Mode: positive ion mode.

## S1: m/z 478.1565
69.0339 202 C4H5O+
85.0286 999 C4H5O2+
86.0966 284 C5H12N+
97.0286 248 C5H5O2+
103.0392 166 C4H7O3+
127.0393 237 C6H7O3+
136.0397 143 C7H6NO2+
145.0499 220 C6H9O4+
154.0502 656 C7H8NO3+
166.0504 235 C8H8NO3+
178.0504 344 C9H8NO3+
196.0612 703 C9H10NO4+
208.0612 149 C10H10NO4+
220.0607 165 C11H10NO4+
262.0708 145 C13H12NO5+
280.0824 310 C13H14NO6+ (C6H14O7 lost)
298.0924 884 C13H16NO7+ (C6H12O6 lost)
316.1032 322 C13H18NO8+ (C6H10O5 lost)
Call: The ion is C19H28NO13+. Class: Benzene and substituted derivatives. (p = 1.00). RT = 34 s

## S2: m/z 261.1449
83.0606 74 C4H7N2+ (C7H14O5 lost)
84.0446 474 C4H6NO+ (C7H15NO4 lost)
86.0966 611 C5H12N+ (C6H9NO5 lost)
102.0551 95 C4H8NO2+ (C7H13NO3 lost)
129.0662 250 C5H9N2O2+ (C6H12O3 lost)
132.1023 444 C6H14NO2+ (C5H7NO3 lost)
143.1183 79 C7H15N2O+ (C4H6O4 lost)
197.1291 999 C10H17N2O2+ (CH2O2 + H2O lost)
198.1325 127
225.1236 56 C11H17N2O3+ (2 H2O lost)
242.1501 171
243.1342 452 C11H19N2O4+ (H2O lost)
244.1377 72
Call: Likely formula C11H20N2O5 ([M+H]+, ion C11H21N2O5+). Class: Carboxylic acids and derivatives. (p = 0.99). RT = 34 s.
Candidates for C11H20N2O5 [M+H]+, with the chance of each: glutamylisoleucine, CCC(C)C(NC(=O)C(N)CCC(=O)O)C(=O)O 0.43 | Glu-Leu, CC(C)CC(NC(=O)C(N)CCC(=O)O)C(=O)O 0.03 | gamma-Glu-Ile, CCC(C)C(NC(=O)CCC(N)C(=O)O)C(=O)O 0.03 | something else 0.51

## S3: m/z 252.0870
61.0289 84 C2H5O2+ (C10H9NO3 lost)
70.0655 87 C4H8N+ (C8H6O5 lost)
81.0338 53 C5H5O+ (C7H9NO4 lost)
86.0966 86
101.0599 70 C5H9O2+ (C7H5NO3 lost)
136.0762 112 C8H10NO+ (C4H4O4 lost)
146.0605 56 C9H8NO+ (C3H6O4 lost)
152.0345 219 C7H6NO3+ (C5H8O2 lost)
153.0426 113 C7H7NO3+•
166.0502 152 C8H8NO3+ (C4H6O2 lost)
172.0394 55 C10H6NO2+ (C2H8O3 lost)
174.0554 123 C10H8NO2+ (C2H6O3 lost)
188.0712 55 C11H10NO2+ (CH2O2 + H2O lost)
190.0503 110 C10H8NO3+ (C2H6O2 lost)
192.0660 172 C10H10NO3+ (C2H4O2 lost)
216.0658 100 C12H10NO3+ (2 H2O lost)
234.0763 284 C12H12NO4+ (H2O lost)
252.0869 999 C12H14NO5+ precursor
Call: The ion is C12H14NO5+. (p = 0.99). RT = 34 s

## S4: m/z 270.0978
61.0289 54 C2H5O2+
81.0337 56 C5H5O+ (C7H11NO5 lost)
101.0599 61
116.0709 54
152.0345 190 C7H6NO3+ (C5H10O3 lost)
153.0425 127 C7H7NO3+•
154.0503 53 C7H8NO3+ (C5H8O3 lost)
156.0117 58
166.0501 147 C8H8NO3+ (C4H8O3 lost)
174.0553 107 C10H8NO2+ (C2H8O4 lost)
188.0710 53 C11H10NO2+ (CH6O4 lost)
190.0503 92 C10H8NO3+ (C2H8O3 lost)
192.0660 174 C10H10NO3+ (C2H6O3 lost)
216.0658 94 C12H10NO3+ (3 H2O lost)
234.0763 275 C12H12NO4+ (2 H2O lost)
252.0868 999 C12H14NO5+ (H2O lost)
253.0904 131
254.0659 47
Call: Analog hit: a known compound | O=C(O)c1ccc(O)c(NCC(O)C(O)CO)c1 | [M+H]+ | delta +12.0000 | +C. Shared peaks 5, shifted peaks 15. So [M+H]+ of C12H15NO6. The formula is firmer than the structure. RT = 36 s

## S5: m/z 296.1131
69.0702 64 C5H9+
79.0545 45 C6H7+
84.0809 171 C5H10N+
86.0966 48 C5H12N+
97.0650 107 C6H9O+ (C8H9NO5 lost)
115.0870 54
130.0867 150 C6H12NO2+ (C8H6O4 lost)
136.0398 142 C7H6NO2+ (C7H12O4 lost)
136.0762 125 C8H10NO+ (C6H8O5 lost)
154.0502 402 C7H8NO3+ (C7H10O3 lost)
214.0865 67 C13H12NO2+ (CH6O4 lost)
232.0967 77 C13H14NO3+ (CH2O2 + H2O lost)
242.0813 45 C14H12NO3+ (3 H2O lost)
260.0919 657 C14H14NO4+ (2 H2O lost)
261.0956 89
278.1025 999 C14H16NO5+ (H2O lost)
279.1062 172
296.1131 925 C14H18NO6+ precursor
Call: Likely formula C14H17NO6 ([M+H]+, ion C14H18NO6+). (p = 0.95). RT = 38 s.
Candidates for C14H17NO6 [M+H]+, with the chance of each: O=C(O)CCCCCC(=O)Nc1ccc(O)c(C(=O)O)c1 (in silico) 0.22 | O=C(CC1OCCCC1O)Nc1ccc(O)c(C(=O)O)c1 0.05 | something else 0.73

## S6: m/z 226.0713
135.0318 56
153.0423 999 C7H7NO3+•
154.0453 69
162.0551 129 C9H8NO2+ (CH2O2 + H2O lost)
180.0658 713 C9H10NO3+ (CH2O2 lost)
181.0692 72
226.0711 170 C10H12NO5+ precursor
Call: Likely formula C10H11NO5 ([M+H]+, ion C10H12NO5+). (p = 1.00). RT = 39 s.
Candidates for C10H11NO5 [M+H]+, with the chance of each: CC(Nc1cc(C(=O)O)ccc1O)C(=O)O 0.30 | something else 0.70

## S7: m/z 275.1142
81.0450 224 C4H5N2+ (C9H10N2O3 lost)
84.0810 98 C5H10N+ (C8H5N3O3 lost)
86.0966 156
122.0716 953 C6H8N3+ (C7H7NO3 lost)
123.0749 70
123.0792 348 C6H9N3+•
132.1022 58
136.0398 70 C7H6NO2+ (C6H9N3O lost)
257.1035 785 C13H13N4O2+ (H2O lost)
258.1072 101
275.1141 999 C13H15N4O3+ precursor
Call: Likely formula C13H14N4O3 ([M+H]+, ion C13H15N4O3+). Class: Benzene and substituted derivatives. (p = 0.79). RT = 39 s.
Candidates for C13H14N4O3 [M+H]+, with the chance of each: Cc1ncc(CNc2cc(C(=O)O)ccc2O)c(N)n1 (in silico) 0.10 | something else 0.90

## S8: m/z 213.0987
72.0811 41 C4H10N+ (C4H3N3O3 lost)
86.0966 42 C5H12N+ (C3HN3O3 lost)
169.0610 74 C7H9N2O3+ (CH4N2 lost)
170.0800 334 C6H10N4O2+•
176.0709 58
185.1038 999 C7H13N4O2+ (CO lost)
186.1073 66
194.0818 149
195.0853 51
213.0978 43 C8H13N4O3+ precursor
Call: Likely formula C8H12N4O3 ([M+H]+, ion C8H13N4O3+). Class: Diazines. (p = 0.96). RT = 40 s.
Candidates for C8H12N4O3 [M+H]+, with the chance of each: CN(C=O)c1c(N)n(C)c(=O)n(C)c1=O 0.49 | something else 0.51

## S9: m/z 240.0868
112.0760 92
134.0604 85 C8H8NO+ (C3H6O4 lost)
148.0761 59 C9H10NO+ (C2H4O4 lost)
153.0424 159
158.0603 212 C10H8NO+ (CH6O4 lost)
160.0760 101 C10H10NO+ (CH4O4 lost)
166.0502 247 C8H8NO3+ (C3H6O2 lost)
174.0554 139 C10H8NO2+ (CH6O3 lost)
176.0710 182 C10H10NO2+ (CH2O2 + H2O lost)
184.0610 64
186.0555 663 C11H8NO2+ (3 H2O lost)
187.0590 89
192.0660 361 C10H10NO3+ (CH4O2 lost)
204.0660 999 C11H10NO3+ (2 H2O lost)
205.0694 112
222.0763 474 C11H12NO4+ (H2O lost)
224.0922 93
240.0868 565 C11H14NO5+ precursor
Call: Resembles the [M+H]+ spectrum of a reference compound (O=C(O)c1cccc(O)c1NCC(O)CO, m/z 228.0866); the precursor differs by +C. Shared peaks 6, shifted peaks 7. Ion C11H14NO5+, neutral C11H13NO5. The link is tentative. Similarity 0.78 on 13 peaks. RT = 40 s

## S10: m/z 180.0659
84.0810 21
106.0652 62 C7H8N+ (C2H2O3 lost)
111.9685 220
121.0651 25 C8H9O+ (CHNO2 lost)
123.0444 30 C7H7O2+ (C2H3NO lost)
129.1025 22
129.9793 61
134.0604 70 C8H8NO+ (CH2O2 lost)
136.0761 99 C8H10NO+ (CO2 lost)
137.0825 27
138.0668 40
139.9636 51
157.9737 39
162.0550 291 C9H8NO2+ (H2O lost)
163.0585 24
163.0755 30
165.0548 31
180.0659 999 C9H10NO3+ precursor
Call: The ion is C9H10NO3+. May be an in-source fragment. (p = 0.98). RT = 41 s

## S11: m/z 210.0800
57.0704 205 C4H9+ (C3H7NO4S lost)
85.0650 143 C5H9O+ (C2H7NO3S lost)
126.0223 999 C2H8NO3S+ (C5H8O lost)
166.0502 77
176.0710 80
194.0818 169
Call: Likely formula C7H15NO4S ([M+H]+, ion C7H16NO4S+). Class: Fatty Acyls. (p = 0.97). RT = 42 s

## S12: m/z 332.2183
60.0449 63 C2H6NO+
72.0811 283 C4H10N+
84.0809 198 C5H10N+
86.0966 999 C5H12N+
87.1000 68
90.0550 60 C3H8NO2+
110.0714 75 C5H8N3+
129.1025 115 C6H13N2O+
132.1023 130 C6H14NO2+
137.0601 62 C8H9O2+ (C7H21N3O3 lost)
157.0611 79 C6H9N2O3+ (C9H21NO2 lost)
159.0919 62 C10H11N2+ (C5H19NO5 lost)
185.1653 367 C10H21N2O+ (C5H9NO4 lost)
199.1812 59 C11H23N2O+ (C4H7NO4 lost)
203.0670 62 C7H11N2O5+ (C8H19N lost)
213.1599 148 C11H21N2O2+ (C4H9NO3 lost)
215.1392 91 C10H19N2O3+ (C5H11NO2 lost)
228.1135 57
Call: Likely formula C15H29N3O5 ([M+H]+, ion C15H30N3O5+). (p = 0.94). RT = 42 s.
Candidates for C15H29N3O5 [M+H]+, with the chance of each: Leu-Val-Thr, CC(C)CC(N)C(=O)NC(C(=O)NC(C(=O)O)C(C)O)C(C)C 0.08 | Ile-Val-Thr, CCC(C)C(N)C(=O)NC(C(=O)NC(C(=O)O)C(C)O)C(C)C 0.03 | something else 0.89

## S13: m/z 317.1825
86.0966 971 C5H12N+
102.0552 183 C4H8NO2+
113.0712 210 C5H9N2O+
124.0398 281 C6H6NO2+ (C7H19N3O3 lost)
132.1023 451 C6H14NO2+ (C7H11N3O3 lost)
136.0761 173 C8H10NO+ (C5H15N3O4 lost)
137.0840 420 C8H11NO+•
141.0663 858 C6H9N2O2+ (C7H16N2O3 lost)
151.0504 588 C7H7N2O2+ (C6H18N2O3 lost)
154.0866 244 C8H12NO2+ (C5H13N3O3 lost)
158.0926 999 C6H12N3O2+ (C7H13NO3 lost)
159.0765 321 C6H11N2O3+ (C7H14N2O2 lost)
168.0480 930
186.0878 436 C7H12N3O3+ (C6H13NO2 lost)
187.0716 261 C7H11N2O4+ (C6H14N2O lost)
201.1240 223 C9H17N2O3+ (C4H8N2O2 lost)
211.0870 153
301.1180 243
Call: Likely formula C13H24N4O5 ([M+H]+, ion C13H25N4O5+). Class: Polypeptides. (p = 0.96). RT = 44 s.
Candidates for C13H24N4O5 [M+H]+, with the chance of each: Asn-Ala-Ile, CCC(C)C(NC(=O)C(C)NC(=O)C(N)CC(N)=O)C(=O)O 0.11 | Asn-Ala-Leu, CC(C)CC(NC(=O)C(C)NC(=O)C(N)CC(N)=O)C(=O)O 0.11 | something else 0.78

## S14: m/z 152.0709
110.0602 841 C6H8NO+ (C2H2O lost)
111.0636 56
136.0397 142 C7H6NO2+ (CH4 lost)
152.0709 999 C8H10NO2+ precursor
Call: The ion is C8H10NO2+. (p = 1.00). RT = 45 s

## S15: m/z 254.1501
70.0655 60 C4H8N+ (C8H12N2O3 lost)
84.0809 67 C5H10N+ (C7H10N2O3 lost)
148.1124 343 C10H14N+ (C2H6N2O3 lost)
158.0965 62 C11H12N+ (CH8N2O3 lost)
167.1181 49 C9H15N2O+ (C3H5NO2 lost)
175.1234 420 C11H15N2+ (CH5NO3 lost)
194.1294 102 C10H16N3O+ (C2H4O2 lost)
195.1134 999 C10H15N2O2+ (C2H5NO lost)
196.1170 110
212.1398 109 C10H18N3O2+ (C2H2O lost)
218.0814 54
236.0921 66
237.1233 48 C12H17N2O3+ (NH3 lost)
254.1501 426 C12H20N3O3+ precursor
Call: Tentative composition C12H20N3O3+. (p = 0.72). RT = 45 s

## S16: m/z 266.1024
67.0546 59 C5H7+ (C8H9NO5 lost)
83.0493 107 C5H7O+ (C8H9NO4 lost)
95.0493 104 C6H7O+ (C7H9NO4 lost)
113.0600 78 C6H9O2+ (C7H7NO3 lost)
122.0716 300
144.0483 66
152.0345 104 C7H6NO3+ (C6H10O2 lost)
153.0425 141 C7H7NO3+•
154.0507 67 C7H8NO3+ (C6H8O2 lost)
166.0503 154 C8H8NO3+ (C5H8O2 lost)
174.0555 51 C10H8NO2+ (C3H8O3 lost)
190.0504 57 C10H8NO3+ (C3H8O2 lost)
202.0870 88 C12H12NO2+ (CH2O2 + H2O lost)
204.0660 60 C11H10NO3+ (C2H6O2 lost)
212.0710 62 C13H10NO2+ (3 H2O lost)
230.0813 170 C13H12NO3+ (2 H2O lost)
248.0920 352 C13H14NO4+ (H2O lost)
266.1024 999 C13H16NO5+ precursor
Call: The ion is C13H16NO5+. (p = 0.95). RT = 46 s

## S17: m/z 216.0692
136.0761 308 C8H10NO+ (CH4O2S lost)
151.0994 999 C9H13NO+•
152.1027 102
Call: Likely formula C9H13NO3S ([M+H]+, ion C9H14NO3S+). (p = 0.81). RT = 49 s.
Candidates for C9H13NO3S [M+H]+, with the chance of each: (4-methoxy-3,5-dimethyl-2-pyridinyl)methanesulfinic acid, COc1c(C)cnc(CS(=O)O)c1C 0.10 | something else 0.90

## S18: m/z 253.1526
60.0449 595 C2H6NO+ (C9H16NNaO2 lost)
70.0655 66 C4H8N+ (C7H14NNaO3 lost)
84.0811 62 C5H10N+ (C6H12NNaO3 lost)
120.0811 744 C8H10N+ (C3H12NNaO3 lost)
121.0844 59
140.0688 105 C5H11NNaO2+ (C6H11NO lost)
148.1125 229 C10H14N+ (CH8NNaO3 lost)
154.0841 101 C6H13NNaO2+ (C5H9NO lost)
166.0866 999 C9H12NO2+ (C2H10NNaO lost)
167.0899 100
175.1234 207 C11H15N2+ (H7NaO3 lost)
194.1294 116
195.1135 953
207.1131 236
212.1398 123
235.1077 65
236.0921 67
253.1526 747 C11H22N2NaO3+ precursor
Call: Likely formula C11H22N2O3 ([M+Na]+, ion C11H22N2NaO3+). Class: Carboxylic acids and derivatives. (p = 0.93). RT = 49 s.
Candidates for C11H22N2O3 [M+Na]+, with the chance of each: ValylIsoleucine, CCC(C)C(NC(=O)C(N)C(C)C)C(=O)O 0.05 | Valylleucine, CC(C)CC(NC(=O)C(N)C(C)C)C(=O)O 0.04 | H-Ile-Val-OH, CCC(C)C(N)C(=O)NC(C(=O)O)C(C)C 0.03 | Leucylvaline, CC(C)CC(N)C(=O)NC(C(=O)O)C(C)C 0.03 | something else 0.85

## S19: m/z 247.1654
56.0500 107 C3H6N+ (C8H17NO4 lost)
69.0702 70 C5H9+ (C6H14N2O4 lost)
70.0655 94 C4H8N+ (C7H15NO4 lost)
86.0966 999 C5H12N+ (C6H11NO4 lost)
87.0998 52
88.0395 60 C3H6NO2+ (C8H17NO2 lost)
104.0530 245
112.0873 43
116.0709 503 C5H10NO2+ (C6H13NO2 lost)
132.1025 81 C6H14NO2+ (C5H9NO2 lost)
134.0816 457 C5H12NO3+ (C6H11NO lost)
224.9275 92
231.0682 47
247.1658 59 C11H23N2O4+ precursor
Call: The ion is C11H23N2O4+. Class: Carboxylic acids and derivatives. (p = 1.00). RT = 50 s

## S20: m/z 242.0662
61.0289 88 C2H5O2+ (C8H7NO4 lost)
72.0811 58
86.0965 85
110.0603 47 C6H8NO+ (C4H4O5 lost)
112.0758 109 C6H10NO+ (C4H2O5 lost)
136.0397 387 C7H6NO2+ (C3H6O4 lost)
152.0344 147 C7H6NO3+ (C3H6O3 lost)
154.0501 999 C7H8NO3+ (C3H4O3 lost)
154.9794 57
155.0537 81
156.9947 94
171.0768 62
175.0053 62
198.0219 79
218.9951 72
224.0554 179 C10H10NO5+ (H2O lost)
225.0874 54
242.0660 351 C10H12NO6+ precursor
Call: Likely formula C10H11NO6 ([M+H]+, ion C10H12NO6+). (p = 0.94). RT = 50 s

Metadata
Organism or sample type: Homo sapiens
Acquired on: Q Exactive
Study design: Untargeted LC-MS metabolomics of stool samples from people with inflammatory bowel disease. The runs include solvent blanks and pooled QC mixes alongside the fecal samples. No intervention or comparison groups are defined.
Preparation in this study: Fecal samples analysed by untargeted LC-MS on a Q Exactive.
Clinical group: inflammatory bowel disease
Material: feces
Project: IBD Stool Samples Metabolomics
